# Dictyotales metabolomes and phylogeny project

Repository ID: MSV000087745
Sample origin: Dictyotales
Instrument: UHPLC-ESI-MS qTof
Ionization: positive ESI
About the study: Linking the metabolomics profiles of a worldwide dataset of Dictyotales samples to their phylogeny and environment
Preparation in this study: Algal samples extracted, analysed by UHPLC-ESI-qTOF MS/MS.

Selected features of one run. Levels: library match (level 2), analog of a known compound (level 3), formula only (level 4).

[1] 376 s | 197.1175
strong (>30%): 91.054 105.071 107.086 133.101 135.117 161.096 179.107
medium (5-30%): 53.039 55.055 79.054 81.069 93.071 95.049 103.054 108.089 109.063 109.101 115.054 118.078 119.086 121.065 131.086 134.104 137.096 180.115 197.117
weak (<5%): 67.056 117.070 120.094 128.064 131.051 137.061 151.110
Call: [M+H]+, C11H16O3, CC1(C)CC(O)CC2(C)OC(=O)C=C12, Loliolide [level 2].
Peak assignments: 79.054 C6H7+; 81.069 C6H9+; 91.054 C7H7+; 93.071 C7H9+; 95.049 C6H7O+; 103.054 C8H7+ (loss of C3H10O3); 105.071 C8H9+ (loss of C3H8O3); 107.086 C8H11+ (loss of C3H6O3); 109.101 C8H13+ (loss of C3H4O3); 115.054 C9H7+ (loss of C2H10O3); 117.070 C9H9+ (loss of C2H8O3); 119.086 C9H11+ (loss of C2H6O3); 121.065 C8H9O+ (loss of C3H8O2); 131.086 C10H11+ (loss of CH6O3); 133.101 C10H13+ (loss of CH2O2 + H2O); 135.117 C10H15+ (loss of CH2O3); 137.061 C8H9O2+ (loss of C3H8O); 137.096 C9H13O+ (loss of C2H4O2); 151.110 C10H15O+ (loss of CH2O2); 161.096 C11H13O+ (loss of 2 H2O); 179.107 C11H15O2+ (loss of H2O); 197.117 precursor

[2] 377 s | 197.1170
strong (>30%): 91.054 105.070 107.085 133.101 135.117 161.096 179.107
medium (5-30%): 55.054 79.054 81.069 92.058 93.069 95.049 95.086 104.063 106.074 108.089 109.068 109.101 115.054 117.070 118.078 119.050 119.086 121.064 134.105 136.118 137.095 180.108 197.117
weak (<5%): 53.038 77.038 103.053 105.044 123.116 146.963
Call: [M+H]+, C11H16O3, CC1(C)CC(O)CC2(C)OC(=O)C=C12, Loliolide [level 2].
Peak assignments: 77.038 C6H5+; 79.054 C6H7+; 81.069 C6H9+; 91.054 C7H7+; 93.069 C7H9+; 95.049 C6H7O+; 95.086 C7H11+; 103.053 C8H7+ (loss of C3H10O3); 105.070 C8H9+ (loss of C3H8O3); 107.085 C8H11+ (loss of C3H6O3); 109.101 C8H13+ (loss of C3H4O3); 115.054 C9H7+ (loss of C2H10O3); 117.070 C9H9+ (loss of C2H8O3); 119.086 C9H11+ (loss of C2H6O3); 121.064 C8H9O+ (loss of C3H8O2); 123.116 C9H15+ (loss of C2H2O3); 133.101 C10H13+ (loss of CH2O2 + H2O); 135.117 C10H15+ (loss of CH2O3); 137.095 C9H13O+ (loss of C2H4O2); 161.096 C11H13O+ (loss of 2 H2O); 179.107 C11H15O2+ (loss of H2O); 197.117 precursor

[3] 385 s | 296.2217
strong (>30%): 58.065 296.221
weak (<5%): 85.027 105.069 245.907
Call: Likely formula C17H29NO3 ([M+H]+, ion C17H30NO3+). (p = 0.90).
Ranked candidates for C17H29NO3 [M+H]+: CC1=C2CCC(C)(O)C2C2OC(O)C(CN(C)C)C2CC1: 14%; CC1=CCCC2(C)OC2C2OC(O)C(CN(C)C)C2CC1: 9%; CC1CC2OC(=O)C(CN(C)C)C2CC2(C)C(O)CCC12: 6%; CC1CCCC2(C)CC3OC(=O)C(CN(C)C)C3CC12O: 5%; other: 66%
Peak assignments: 58.065 C3H8N+; 85.027 C4H5O2+; 105.069 C8H9+; 296.221 precursor

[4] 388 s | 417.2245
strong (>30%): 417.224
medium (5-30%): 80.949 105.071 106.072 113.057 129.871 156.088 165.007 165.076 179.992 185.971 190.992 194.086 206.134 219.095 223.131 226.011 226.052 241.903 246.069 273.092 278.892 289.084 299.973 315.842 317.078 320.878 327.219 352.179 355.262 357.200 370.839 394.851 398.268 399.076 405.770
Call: Not annotated.

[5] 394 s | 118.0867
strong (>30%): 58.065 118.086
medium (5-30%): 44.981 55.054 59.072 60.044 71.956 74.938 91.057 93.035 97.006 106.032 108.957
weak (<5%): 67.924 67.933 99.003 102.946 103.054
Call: Composition C5H12NO2+; not identified further. (p = 0.98).
Peak assignments: 55.054 C4H7+ (loss of CH5NO2); 58.065 C3H8N+ (loss of C2H4O2); 60.044 C2H6NO+ (loss of C3H6O); 118.086 precursor

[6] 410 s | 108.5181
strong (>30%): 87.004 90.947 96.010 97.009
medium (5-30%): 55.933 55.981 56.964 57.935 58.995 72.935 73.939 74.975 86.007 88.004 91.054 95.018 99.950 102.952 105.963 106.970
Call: No annotation.

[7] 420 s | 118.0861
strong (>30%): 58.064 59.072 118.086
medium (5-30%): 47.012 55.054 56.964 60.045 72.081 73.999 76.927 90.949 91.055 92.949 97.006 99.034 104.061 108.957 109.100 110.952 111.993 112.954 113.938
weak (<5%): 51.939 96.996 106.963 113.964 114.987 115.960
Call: Composition C5H12NO2+; not identified further. (p = 1.00).
Peak assignments: 47.012 CH3O2+ (loss of C4H9N); 55.054 C4H7+ (loss of CH5NO2); 58.064 C3H8N+ (loss of C2H4O2); 60.045 C2H6NO+ (loss of C3H6O); 72.081 C4H10N+ (loss of CH2O2); 118.086 precursor

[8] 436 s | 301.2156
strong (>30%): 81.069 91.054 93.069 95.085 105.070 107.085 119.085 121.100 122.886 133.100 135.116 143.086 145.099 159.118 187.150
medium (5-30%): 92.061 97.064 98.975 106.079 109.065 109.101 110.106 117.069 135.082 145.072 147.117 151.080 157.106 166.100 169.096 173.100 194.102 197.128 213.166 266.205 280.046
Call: Composition C20H29O2+; not identified further. (p = 1.00).
Peak assignments: 81.069 C6H9+; 91.054 C7H7+; 93.069 C7H9+; 95.085 C7H11+; 97.064 C6H9O+; 105.070 C8H9+; 106.079 C8H10+•; 107.085 C8H11+; 109.065 C7H9O+; 109.101 C8H13+; 117.069 C9H9+; 119.085 C9H11+; 121.100 C9H13+; 135.116 C10H15+; 143.086 C11H11+; 147.117 C11H15+; 159.118 C12H15+
